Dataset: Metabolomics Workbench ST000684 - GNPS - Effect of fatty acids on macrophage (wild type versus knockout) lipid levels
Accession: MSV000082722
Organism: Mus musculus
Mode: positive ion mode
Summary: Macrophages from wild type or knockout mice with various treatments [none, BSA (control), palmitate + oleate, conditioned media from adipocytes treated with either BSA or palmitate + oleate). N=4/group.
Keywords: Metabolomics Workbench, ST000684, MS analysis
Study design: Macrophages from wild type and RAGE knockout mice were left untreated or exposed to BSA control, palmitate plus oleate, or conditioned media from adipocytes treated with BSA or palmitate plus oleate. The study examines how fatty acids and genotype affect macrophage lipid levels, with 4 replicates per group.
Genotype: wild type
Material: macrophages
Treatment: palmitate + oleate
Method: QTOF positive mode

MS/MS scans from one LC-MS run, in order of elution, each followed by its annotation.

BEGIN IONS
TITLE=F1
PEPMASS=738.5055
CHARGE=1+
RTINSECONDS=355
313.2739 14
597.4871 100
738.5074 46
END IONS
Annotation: Ion formula C41H73NO8P+; adduct and structure open. Class: Glycerophospholipids.
Peaks:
  313.2739 C19H37O3+
  597.4871 C39H65O4+
  738.5074 C41H73NO8P+ precursor

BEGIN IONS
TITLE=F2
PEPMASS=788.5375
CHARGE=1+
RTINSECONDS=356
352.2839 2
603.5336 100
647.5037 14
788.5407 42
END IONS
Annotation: Ion C42H79NO10P+, likely [M+H]+ of C42H78NO10P; structure open.
Peaks:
  603.5336 C39H71O4+
  788.5407 C42H79NO10P+ precursor

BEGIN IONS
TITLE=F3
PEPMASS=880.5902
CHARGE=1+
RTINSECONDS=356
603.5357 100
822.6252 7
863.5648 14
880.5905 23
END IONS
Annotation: Ion formula C45H87NO13P+; adduct and structure open. Class: Glycerophospholipids.
Peaks:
  863.5648 C45H84O13P+ loss of NH3
  880.5905 C45H87NO13P+ precursor

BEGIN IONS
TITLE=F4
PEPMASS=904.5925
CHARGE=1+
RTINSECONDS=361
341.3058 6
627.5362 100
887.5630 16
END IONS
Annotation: Ion formula C47H87NO13P+; adduct and structure open. Class: Glycerophospholipids.
Peaks:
  341.3058 C21H41O3+
  887.5630 C47H84O13P+ loss of NH3

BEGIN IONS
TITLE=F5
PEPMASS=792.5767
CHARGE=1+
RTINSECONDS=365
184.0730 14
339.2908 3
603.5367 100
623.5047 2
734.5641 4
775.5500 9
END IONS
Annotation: PG 36:2, C42H79O10P, [M+NH4]+; phosphatidylglycerol (or its isomer BMP) by its class-specific fragments.
Peaks:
  603.5367 C39H71O4+
  775.5500 C42H80O10P+ loss of NH3

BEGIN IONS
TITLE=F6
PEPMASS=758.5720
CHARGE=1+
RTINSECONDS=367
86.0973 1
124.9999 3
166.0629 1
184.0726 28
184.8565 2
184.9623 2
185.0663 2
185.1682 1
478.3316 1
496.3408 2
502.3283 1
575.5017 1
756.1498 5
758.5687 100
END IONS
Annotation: Level 3: PC 34:2 | C42H80NO8P | [M+H]+.
Peaks:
  124.9999 C2H6O4P+
  184.0726 C5H15NO4P+
  496.3408 C24H51NO7P+
  758.5687 C42H81NO8P+ precursor

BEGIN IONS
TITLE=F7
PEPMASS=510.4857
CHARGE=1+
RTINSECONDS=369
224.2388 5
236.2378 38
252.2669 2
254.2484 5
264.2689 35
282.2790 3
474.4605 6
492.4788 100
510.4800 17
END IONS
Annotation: [M+H]+ of Cer 32:1;O2, C32H63NO3 (rule-based lipid annotation).
Peaks:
  236.2378 C16H30N+
  254.2484 C16H32NO+
  264.2689 C18H34N+
  492.4788 C32H62NO2+ loss of H2O

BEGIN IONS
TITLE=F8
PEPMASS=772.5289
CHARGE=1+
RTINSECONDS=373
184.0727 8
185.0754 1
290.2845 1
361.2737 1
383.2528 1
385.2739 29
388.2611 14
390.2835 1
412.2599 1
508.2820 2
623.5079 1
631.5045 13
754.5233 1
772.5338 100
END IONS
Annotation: Level 3: related to PE O-40:7, with -H4 (-4.0313 Da). So [M+H]+ of C45H74NO7P. The formula is firmer than the structure.
Peaks:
  184.0727 C5H15NO4P+
  290.2845 C20H36N+
  385.2739 C25H37O3+
  508.2820 C27H43NO6P+
  772.5338 C45H75NO7P+ precursor

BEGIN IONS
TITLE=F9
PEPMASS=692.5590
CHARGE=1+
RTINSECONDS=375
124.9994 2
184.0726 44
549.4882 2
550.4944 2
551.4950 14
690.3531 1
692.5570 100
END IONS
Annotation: [M+H]+ of PC O-30:0, C38H78NO7P (rule-based lipid annotation).
Peaks:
  184.0726 C5H15NO4P+
  549.4882 C35H65O4+
  550.4944 C31H69NO4P+
  692.5570 C38H79NO7P+ precursor

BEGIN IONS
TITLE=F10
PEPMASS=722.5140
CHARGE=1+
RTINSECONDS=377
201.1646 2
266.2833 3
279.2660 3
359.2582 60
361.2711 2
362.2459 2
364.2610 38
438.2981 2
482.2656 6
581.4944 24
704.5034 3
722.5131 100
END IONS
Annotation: Ion C41H73NO7P+, likely [M+H]+ of C41H72NO7P; structure open.
Peaks:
  266.2833 C18H36N+
  279.2660 C19H35O+
  359.2582 C23H35O3+
  361.2711 C23H37O3+
  482.2656 C25H41NO6P+
  581.4944 C39H65O3+
  704.5034 C41H71NO6P+ loss of H2O
  722.5131 C41H73NO7P+ precursor

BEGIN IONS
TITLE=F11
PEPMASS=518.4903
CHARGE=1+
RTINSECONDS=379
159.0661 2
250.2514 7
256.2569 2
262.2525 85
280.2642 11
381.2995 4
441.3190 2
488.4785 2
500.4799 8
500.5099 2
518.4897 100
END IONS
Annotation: Ion C34H64NO2+, likely [M+H-H2O]+ of C34H65NO3; structure open.
Peaks:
  250.2514 C17H32N+
  262.2525 C18H32N+
  280.2642 C18H34NO+
  500.4799 C34H62NO+ loss of H2O
  518.4897 C34H64NO2+ precursor

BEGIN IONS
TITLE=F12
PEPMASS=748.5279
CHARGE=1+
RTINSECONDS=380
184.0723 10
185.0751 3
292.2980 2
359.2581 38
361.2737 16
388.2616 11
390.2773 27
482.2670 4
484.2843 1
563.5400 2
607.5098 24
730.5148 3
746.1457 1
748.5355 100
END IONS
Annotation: The ion is best explained as C43H75NO7P+.
Peaks:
  184.0723 C5H15NO4P+
  292.2980 C20H38N+
  359.2581 C23H35O3+
  361.2737 C23H37O3+
  482.2670 C25H41NO6P+
  563.5400 C37H71O3+
  607.5098 C41H67O3+
  730.5148 C43H73NO6P+ loss of H2O

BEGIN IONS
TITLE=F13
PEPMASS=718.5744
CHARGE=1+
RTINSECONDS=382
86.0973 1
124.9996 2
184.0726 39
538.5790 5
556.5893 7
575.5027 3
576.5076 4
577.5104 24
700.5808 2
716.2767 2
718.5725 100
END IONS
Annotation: [M+H]+ of PC O-32:1, C40H80NO7P (rule-based lipid annotation).
Peaks:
  124.9996 C2H6O4P+
  184.0726 C5H15NO4P+
  575.5027 C37H67O4+
  576.5076 C33H71NO4P+
  718.5725 C40H81NO7P+ precursor

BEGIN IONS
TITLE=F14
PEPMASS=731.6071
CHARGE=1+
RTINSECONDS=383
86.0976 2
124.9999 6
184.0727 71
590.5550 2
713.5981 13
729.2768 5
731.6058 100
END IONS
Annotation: [M+H]+ of SM 36:1;O2, C41H83N2O6P (rule-based lipid annotation).
Peaks:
  124.9999 C2H6O4P+
  184.0727 C5H15NO4P+
  713.5981 C41H82N2O5P+ loss of H2O
  731.6058 C41H84N2O6P+ precursor

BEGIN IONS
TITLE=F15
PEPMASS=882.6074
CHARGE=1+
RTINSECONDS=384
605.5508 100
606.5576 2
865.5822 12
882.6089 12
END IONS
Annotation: Ion C45H89NO13P+, likely [M+NH4]+ of C45H85O13P; structure open. Class: Glycerophospholipids.
Peaks:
  605.5508 C39H73O4+
  865.5822 C45H86O13P+ loss of NH3
  882.6089 C45H89NO13P+ precursor

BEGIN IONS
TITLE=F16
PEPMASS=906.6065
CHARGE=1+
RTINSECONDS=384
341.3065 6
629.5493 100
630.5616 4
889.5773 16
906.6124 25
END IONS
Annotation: Lipid: PI 38:3 (C47H85O13P, [M+NH4]+).
Peaks:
  629.5493 C41H73O4+
  889.5773 C47H86O13P+ loss of NH3
  906.6124 C47H89NO13P+ precursor

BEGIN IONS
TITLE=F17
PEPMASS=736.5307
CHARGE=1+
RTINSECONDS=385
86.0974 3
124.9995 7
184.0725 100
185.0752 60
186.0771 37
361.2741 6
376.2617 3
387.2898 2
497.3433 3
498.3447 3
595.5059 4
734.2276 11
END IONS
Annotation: [M+H]+ of PC O-34:6, C42H74NO7P (rule-based lipid annotation).
Peaks:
  124.9995 C2H6O4P+
  184.0725 C5H15NO4P+
  361.2741 C23H37O3+

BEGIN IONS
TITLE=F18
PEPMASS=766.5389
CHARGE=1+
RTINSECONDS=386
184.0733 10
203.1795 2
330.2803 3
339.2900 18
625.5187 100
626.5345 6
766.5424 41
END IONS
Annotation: Ion formula C43H77NO8P+; adduct and structure open.
Peaks:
  184.0733 C5H15NO4P+
  339.2900 C21H39O3+
  625.5187 C41H69O4+
  766.5424 C43H77NO8P+ precursor

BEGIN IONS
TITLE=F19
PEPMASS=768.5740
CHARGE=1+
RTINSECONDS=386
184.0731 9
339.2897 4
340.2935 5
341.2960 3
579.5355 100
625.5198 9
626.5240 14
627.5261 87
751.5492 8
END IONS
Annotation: Lipid: PG 34:0 (C40H79O10P, [M+NH4]+).
Peaks:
  579.5355 C37H71O4+
  626.5240 C37H73NO4P+
  751.5492 C40H80O10P+ loss of NH3

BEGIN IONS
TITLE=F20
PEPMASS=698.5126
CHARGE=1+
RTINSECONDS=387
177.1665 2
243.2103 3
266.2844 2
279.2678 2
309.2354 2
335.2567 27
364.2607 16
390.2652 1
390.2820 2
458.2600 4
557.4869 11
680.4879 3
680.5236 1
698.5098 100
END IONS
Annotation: Ion C39H73NO7P+, likely [M+H]+ of C39H72NO7P; structure open. Class: Glycerophospholipids.
Peaks:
  243.2103 C18H27+
  266.2844 C18H36N+
  279.2678 C19H35O+
  335.2567 C21H35O3+
  390.2652 C23H36NO4+
  698.5098 C39H73NO7P+ precursor
